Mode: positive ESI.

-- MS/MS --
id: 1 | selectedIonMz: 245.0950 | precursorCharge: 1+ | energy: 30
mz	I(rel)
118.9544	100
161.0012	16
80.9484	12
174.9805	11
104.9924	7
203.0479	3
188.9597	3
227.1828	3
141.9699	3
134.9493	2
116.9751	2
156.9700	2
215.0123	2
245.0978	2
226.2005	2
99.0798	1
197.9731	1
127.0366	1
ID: No annotation. RT 1236 s.

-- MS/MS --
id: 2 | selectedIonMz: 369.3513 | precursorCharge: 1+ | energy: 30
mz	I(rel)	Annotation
369.3506	100	precursor
109.1014	80	C8H13+
161.1325	42	C12H17+
147.1164	31	C11H15+
95.0859	27	C7H11+
81.0702	23	C6H9+
135.1167	20	C10H15+
175.1479	20	C13H19+ (loss of C14H26)
149.1322	18	C11H17+
123.0440	15
105.0339	15
67.0549	15	C5H7+
97.0377	14
80.9482	12
107.0858	12	C8H11+
121.1008	11	C9H13+
83.0860	11	C6H11+
215.1790	10	C16H23+ (loss of C11H22)
ID: The ion is C27H45+. Estimated probability 1.00. RT 1238 s.
Ranked candidates: 0.18 Cholestan-3-One, CC(C)CCCC(C)C1CCC2C3CCC4CC(=O)CCC4(C)C3CCC12C as [M+H-H2O]+; 0.07 5-beta-cholestan-3-beta,6-beta-diol, CC(C)CCCC(C)C1CCC2C3CC(O)C4CC(O)CCC4(C)C3CCC12C as [M+H-2H2O]+; 0.06 5beta-cholestane-3alpha,7alpha-diol, CC(C)CCCC(C)C1CCC2C3C(O)CC4CC(O)CCC4(C)C3CCC12C as [M+H-2H2O]+; 0.06 5alpha-Hydroxycholesterol, CC(C)CCCC(C)C1CCC2C3CCC4(O)CC(O)CCC4(C)C3CCC12C as [M+H-2H2O]+; 0.05 CC(C)CCCC(C)C1CCC2C3CCC4CC(O)CC(O)C4(C)C3CCC12C as [M+H-2H2O]+; 0.58 not listed

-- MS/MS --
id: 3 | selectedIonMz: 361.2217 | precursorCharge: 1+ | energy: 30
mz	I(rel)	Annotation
129.0182	100	C5H5O4+
185.0806	63	C9H13O4+ (loss of C9H20O3)
157.0129	7	C6H5O5+
139.0025	4
259.1539	4
111.0077	3	C5H3O3+
57.0705	3	C4H9+ (piece *CCCC)
97.0365	2
164.0782	1
348.2127	1
ID: Level 2: Tributyl citrate | C18H32O7 | [M+H]+ | CCCCOC(=O)CC(O)(CC(=O)OCCCC)C(=O)OCCCC. RT 1241 s.

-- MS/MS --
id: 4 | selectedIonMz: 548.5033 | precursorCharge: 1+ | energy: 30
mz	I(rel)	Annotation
107.0496	100	C7H7O+
149.0596	88	C9H9O2+
71.9666	42
167.0699	34	C9H11O3+
102.1280	24
419.3526	22	C27H47O3+ (loss of C8H19N)
97.0373	16
163.1116	11	C11H15O+
71.9623	11
529.7549	8
59.0610	7
ID: The ion is C35H66NO3+. Estimated probability 0.99. RT 1242 s.

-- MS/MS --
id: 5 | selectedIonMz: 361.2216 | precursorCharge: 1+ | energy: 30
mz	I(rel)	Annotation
129.0182	100	C5H5O4+
185.0806	66	C9H13O4+ (loss of C9H20O3)
157.0129	7	C6H5O5+
139.0020	4
259.1534	4
57.0706	3	C4H9+ (piece *CCCC)
163.0751	2
111.0076	2	C5H3O3+
97.0357	1
164.0784	1
68.9978	1	C3HO2+
102.1278	1
ID: [M+H]+, C18H32O7, CCCCOC(=O)CC(O)(CC(=O)OCCCC)C(=O)OCCCC, Tributyl citrate [level 2]. RT 1252 s.

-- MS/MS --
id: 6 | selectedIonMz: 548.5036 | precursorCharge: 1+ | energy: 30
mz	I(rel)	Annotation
107.0494	100	C7H7O+
149.0597	94	C9H9O2+
71.9526	56
167.0702	35	C9H11O3+
419.3499	24
102.1281	24
97.0365	22
163.1117	9	C11H15O+
327.2174	8
88.1125	8
289.9641	8
ID: The ion is C35H66NO3+. Likely class: Fatty Acyls. Estimated probability 0.99. RT 1253 s.

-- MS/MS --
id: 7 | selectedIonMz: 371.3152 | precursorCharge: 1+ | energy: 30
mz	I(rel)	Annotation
129.0545	100	C6H9O3+
147.0649	62	C6H11O4+
111.0443	62	C6H7O2+
101.0600	39	C5H9O2+
109.1013	30	C8H13+
57.0706	18	C4H9+
71.0861	16	C5H11+
105.0337	15	C7H5O+
123.0440	12	C7H7O2+
106.0374	12
97.0368	11
110.1045	11
67.0548	8	C5H7+
268.2614	6
88.1120	6
144.0084	6
199.9363	5
301.2753	5	C18H37O3+ (loss of C4H6O)
ID: [M+H]+ of C22H42O4: Di(2-ethylhexyl) adipate, CCCCC(CC)COC(=O)CCCCC(=O)OCC(CC)CCCC, or an isomer much like it. Estimated probability 0.91. RT 1257 s.
Ranked candidates for C22H42O4 [M+H]+: 0.43 Di(2-ethylhexyl) adipate, CCCCC(CC)COC(=O)CCCCC(=O)OCC(CC)CCCC; 0.57 not listed

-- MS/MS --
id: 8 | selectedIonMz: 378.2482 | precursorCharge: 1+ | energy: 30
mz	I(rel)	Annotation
129.0182	100	C5H5O4+
185.0805	96	C9H13O4+ (loss of C9H23NO3)
259.1535	31
88.1124	10
157.0130	8	C6H5O5+
97.0391	7
102.1278	5
97.0333	5
183.0587	3
68.9976	3
57.0704	3
139.0026	3
58.9931	3
204.8835	3
ID: The ion is C18H36NO7+. Estimated probability 0.92. RT 1259 s.

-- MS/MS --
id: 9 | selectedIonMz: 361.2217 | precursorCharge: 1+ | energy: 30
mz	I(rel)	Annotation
129.0182	100	C5H5O4+
185.0806	64	C9H13O4+ (loss of C9H20O3)
157.0127	5	C6H5O5+
259.1537	4
139.0024	3
57.0706	3	C4H9+ (piece *CCCC)
111.0078	2	C5H3O3+
68.9978	2	C3HO2+
163.0745	1
ID: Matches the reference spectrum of Tributyl citrate. Formula C18H32O7, ion [M+H]+, structure CCCCOC(=O)CC(O)(CC(=O)OCCCC)C(=O)OCCCC. RT 1264 s.

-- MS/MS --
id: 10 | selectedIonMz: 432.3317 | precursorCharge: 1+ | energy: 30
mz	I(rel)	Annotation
355.2846	100	C21H39O4+ (loss of C2H7NO2)
159.0651	94	C7H11O4+
98.9845	89
88.1126	26
97.0360	24
186.9946	14
220.9402	13
57.0344	12	C3H5O+
83.0859	12	C6H11+
236.1606	11
194.8660	11
114.9809	11
232.1450	11
144.0461	10
89.9417	10
ID: The ion is C23H46NO6+. Estimated probability 0.94. RT 1269 s.

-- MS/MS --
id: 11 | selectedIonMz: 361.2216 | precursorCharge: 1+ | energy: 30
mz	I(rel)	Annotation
129.0182	100	C5H5O4+
185.0806	62	C9H13O4+ (loss of C9H20O3)
157.0130	10	C6H5O5+
139.0024	5
259.1537	4
57.0706	3	C4H9+ (piece *CCCC)
68.9977	2	C3HO2+
185.1055	1
97.0376	1
111.0077	1	C5H3O3+
105.0337	1
163.0758	1
ID: Level 2: Tributyl citrate | C18H32O7 | [M+H]+ | C(CC)COC(=O)CC(O)(CC(=O)OCCCC)C(=O)OCCCC. RT 1275 s.

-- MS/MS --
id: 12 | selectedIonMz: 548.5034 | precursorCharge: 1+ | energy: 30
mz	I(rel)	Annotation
149.0596	100	C9H9O2+
107.0494	93	C7H7O+
71.9574	48
419.3511	39
167.0695	37
102.1278	29
97.0371	18
163.1116	14	C11H15O+
71.9531	12
57.0707	10	C4H9+
97.9166	7
ID: The ion is C35H66NO3+. Estimated probability 0.99. RT 1275 s.

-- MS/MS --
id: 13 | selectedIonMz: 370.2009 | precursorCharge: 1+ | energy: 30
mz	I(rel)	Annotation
109.1014	100	C8H13+
105.0337	46	C7H5O+
123.0441	31	C7H7O2+
67.0549	26	C5H7+
231.1384	6	C15H19O2+ (loss of C7H9NO2)
88.1126	5
97.0345	3
102.1283	3
301.1409	3
338.6618	2
152.1941	2
77.0040	2
148.0430	2
ID: The ion is C22H28NO4+. Likely class: Benzene and substituted derivatives. Estimated probability 1.00. RT 1276 s.

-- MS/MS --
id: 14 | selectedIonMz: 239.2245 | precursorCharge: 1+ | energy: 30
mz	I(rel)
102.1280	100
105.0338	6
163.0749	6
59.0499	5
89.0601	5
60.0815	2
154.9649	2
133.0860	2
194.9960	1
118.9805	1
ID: Not annotated. RT 1283 s.

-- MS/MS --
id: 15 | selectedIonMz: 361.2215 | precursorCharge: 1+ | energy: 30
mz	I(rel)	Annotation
129.0182	100	C5H5O4+
185.0805	62	C9H13O4+ (loss of C9H20O3)
157.0132	7	C6H5O5+
139.0025	4
259.1525	4
57.0707	4	C4H9+ (piece *CCCC)
111.0078	3	C5H3O3+
163.0750	2
68.9978	1	C3HO2+
ID: C18H32O7, seen as [M+H]+. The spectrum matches Tributyl citrate, CCCCOC(=O)CC(O)(CC(=O)OCCCC)C(=O)OCCCC (MSI level 2). RT 1286 s.

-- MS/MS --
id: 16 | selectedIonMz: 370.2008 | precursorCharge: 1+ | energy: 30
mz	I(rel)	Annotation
109.1014	100	C8H13+
105.0338	44	C7H5O+
123.0442	35	C7H7O2+
67.0550	19	C5H7+
231.1373	7
79.0547	4	C6H7+
97.0390	4
88.1126	3
97.0336	3
80.9482	2
ID: The ion is C22H28NO4+. Estimated probability 1.00. RT 1286 s.

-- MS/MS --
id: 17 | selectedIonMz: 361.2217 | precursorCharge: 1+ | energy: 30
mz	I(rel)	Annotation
129.0182	100	C5H5O4+
185.0806	64	C9H13O4+ (loss of C9H20O3)
157.0127	9	C6H5O5+
259.1536	5
139.0027	4
57.0707	3	C4H9+ (piece *CCCC)
111.0081	2	C5H3O3+
68.9978	2	C3HO2+
104.9923	1
227.1070	1
164.0796	1
ID: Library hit: Tributyl citrate; C18H32O7; [M+H]+; CCCCOC(=O)CC(O)(CC(=O)OCCCC)C(=O)OCCCC. RT 1296 s.

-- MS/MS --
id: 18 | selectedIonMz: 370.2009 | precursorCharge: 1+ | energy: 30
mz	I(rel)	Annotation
109.1014	100	C8H13+
105.0337	45	C7H5O+
123.0442	26	C7H7O2+
67.0549	23	C5H7+
97.0366	10
231.1375	8
79.0549	4	C6H7+
81.0705	4	C6H9+
88.1125	4
80.9485	2
228.2025	2
ID: The ion is C22H28NO4+. Likely class: Benzene and substituted derivatives. Estimated probability 1.00. RT 1297 s.

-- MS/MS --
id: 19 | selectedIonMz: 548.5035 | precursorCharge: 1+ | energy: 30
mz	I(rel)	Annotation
107.0494	100	C7H7O+
149.0595	77	C9H9O2+
167.0702	29	C9H11O3+
102.1282	29
419.3501	26
97.0381	11
57.0706	10	C4H9+
88.1124	8
181.9756	7
163.1128	7	C11H15O+
ID: The ion is C35H66NO3+. Estimated probability 0.99. RT 1297 s.

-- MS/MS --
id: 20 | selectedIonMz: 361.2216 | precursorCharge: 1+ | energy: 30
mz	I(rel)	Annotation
129.0182	100	C5H5O4+
185.0806	66	C9H13O4+ (loss of C9H20O3)
157.0129	9	C6H5O5+
139.0026	5
259.1544	3
57.0706	3	C4H9+ (piece *CCCC)
111.0079	3	C5H3O3+
68.9978	2	C3HO2+
163.0747	1
104.9927	1
97.0398	1
246.0626	1
ID: Level 2: Tributyl citrate | C18H32O7 | [M+H]+ | CCCCOC(=O)CC(O)(CC(=O)OCCCC)C(=O)OCCCC. RT 1307 s.

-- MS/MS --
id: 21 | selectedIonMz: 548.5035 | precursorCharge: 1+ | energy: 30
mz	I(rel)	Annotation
107.0494	100	C7H7O+
149.0597	80	C9H9O2+
167.0701	39	C9H11O3+
71.9568	35
102.1279	34
419.3510	26
97.0353	21
71.9611	17
163.1115	15	C11H15O+
205.1226	8	C13H17O2+
355.1202	8
325.9110	8
57.0707	7	C4H9+
ID: The ion is C35H66NO3+. Likely class: Fatty Acyls. Estimated probability 0.99. RT 1308 s.

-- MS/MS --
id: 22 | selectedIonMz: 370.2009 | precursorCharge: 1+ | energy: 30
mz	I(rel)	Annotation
109.1014	100	C8H13+
105.0338	48	C7H5O+
123.0440	34	C7H7O2+
67.0550	24	C5H7+
97.0353	10
88.1127	5
79.0549	3
231.1385	3
330.0999	3
233.7451	2
81.0706	2
216.2600	2
163.9477	2
84.0418	2
ID: The ion is C22H28NO4+. Estimated probability 1.00. RT 1308 s.

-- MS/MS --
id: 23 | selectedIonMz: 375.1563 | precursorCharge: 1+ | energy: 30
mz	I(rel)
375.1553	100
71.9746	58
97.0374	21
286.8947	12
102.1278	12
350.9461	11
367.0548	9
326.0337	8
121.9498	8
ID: Unassigned. RT 1315 s.

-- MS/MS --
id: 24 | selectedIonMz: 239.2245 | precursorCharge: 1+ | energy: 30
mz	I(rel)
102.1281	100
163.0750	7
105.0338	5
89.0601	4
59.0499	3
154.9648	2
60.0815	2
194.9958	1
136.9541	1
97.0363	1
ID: Unassigned. RT 1316 s.

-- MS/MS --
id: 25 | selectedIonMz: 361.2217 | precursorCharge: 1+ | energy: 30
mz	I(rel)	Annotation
129.0182	100	C5H5O4+
185.0806	66	C9H13O4+ (loss of C9H20O3)
157.0129	6	C6H5O5+
139.0021	6
259.1542	5
111.0079	3	C5H3O3+
57.0707	3	C4H9+ (piece *CCCC)
163.0754	3
97.0355	2
68.9977	2	C3HO2+
275.8990	1
154.0112	1
225.2563	1
358.8723	1
ID: Tributyl citrate, C18H32O7, [M+H]+, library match (level 2). SMILES CCCCOC(=O)CC(O)(CC(=O)OCCCC)C(=O)OCCCC. RT 1318 s.

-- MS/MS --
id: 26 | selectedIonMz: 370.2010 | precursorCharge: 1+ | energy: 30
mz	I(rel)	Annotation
109.1014	100	C8H13+
105.0338	44	C7H5O+
123.0442	27	C7H7O2+
67.0549	25	C5H7+
97.0389	9
88.1127	6
79.0546	5	C6H7+
231.1383	5	C15H19O2+ (loss of C7H9NO2)
318.8139	3
202.1141	3
ID: The ion is C22H28NO4+. Estimated probability 1.00. RT 1319 s.

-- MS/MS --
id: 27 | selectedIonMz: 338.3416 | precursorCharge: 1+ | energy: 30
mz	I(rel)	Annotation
338.3407	100	precursor
83.0860	40	C6H11+
97.1015	38	C7H13+
104.9925	38
321.3140	32
69.0705	30	C5H9+
303.3048	28	C22H39+ (loss of H2O + NH3)
111.1176	27	C8H15+
57.0706	25	C4H9+
81.0704	23	C6H9+
95.0860	22	C7H11+
71.0862	18	C5H11+
114.0917	17	C6H12NO+
149.1329	13	C11H17+ (loss of C11H27NO)
88.1127	12	C5H14N+
109.1014	12	C8H13+
135.1165	12	C10H15+
121.1009	12	C9H13+
ID: Lipid FA 22:1 amide (C22H43NO, [M+H]+); chains and positions are not fixed. Estimated probability 0.95. RT 1328 s.

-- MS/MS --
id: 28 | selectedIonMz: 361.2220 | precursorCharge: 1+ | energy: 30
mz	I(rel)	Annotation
129.0182	100	C5H5O4+
185.0806	62	C9H13O4+ (loss of C9H20O3)
157.0129	8	C6H5O5+
72.9705	5
104.9926	4
259.1534	4
72.9743	4
139.0019	3
97.0389	3
148.1148	2
ID: [M+H]+ of C18H32O7: Tributyl citrate, CCCCOC(=O)CC(O)(CC(=O)OCCCC)C(=O)OCCCC, or an isomer much like it. Likely class: Carboxylic acids and derivatives. Estimated probability 0.91. RT 1329 s.
Ranked candidates for C18H32O7 [M+H]+: 0.50 Tributyl citrate, CCCCOC(=O)CC(O)(CC(=O)OCCCC)C(=O)OCCCC; 0.05 tris(2-methylpropyl) 2-hydroxypropane-1,2,3-tricarboxylate, CC(C)COC(=O)CC(O)(CC(=O)OCC(C)C)C(=O)OCC(C)C; 0.45 not listed

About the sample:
Organism or sample type: Mus musculus
MS platform: Thermo Q Exactive Plus Orbitrap
Sample: material: Neuro2A cells; strain: N2A Piezo1 knockout cell line; method: positive ionization, reversed phase lipidomics; time: 48 hours after transfection; chromatography: Reversed phase; Agilent InfinityLab Poroshell 120 EC-C18 (100 x 3mm,2.7um)
Title: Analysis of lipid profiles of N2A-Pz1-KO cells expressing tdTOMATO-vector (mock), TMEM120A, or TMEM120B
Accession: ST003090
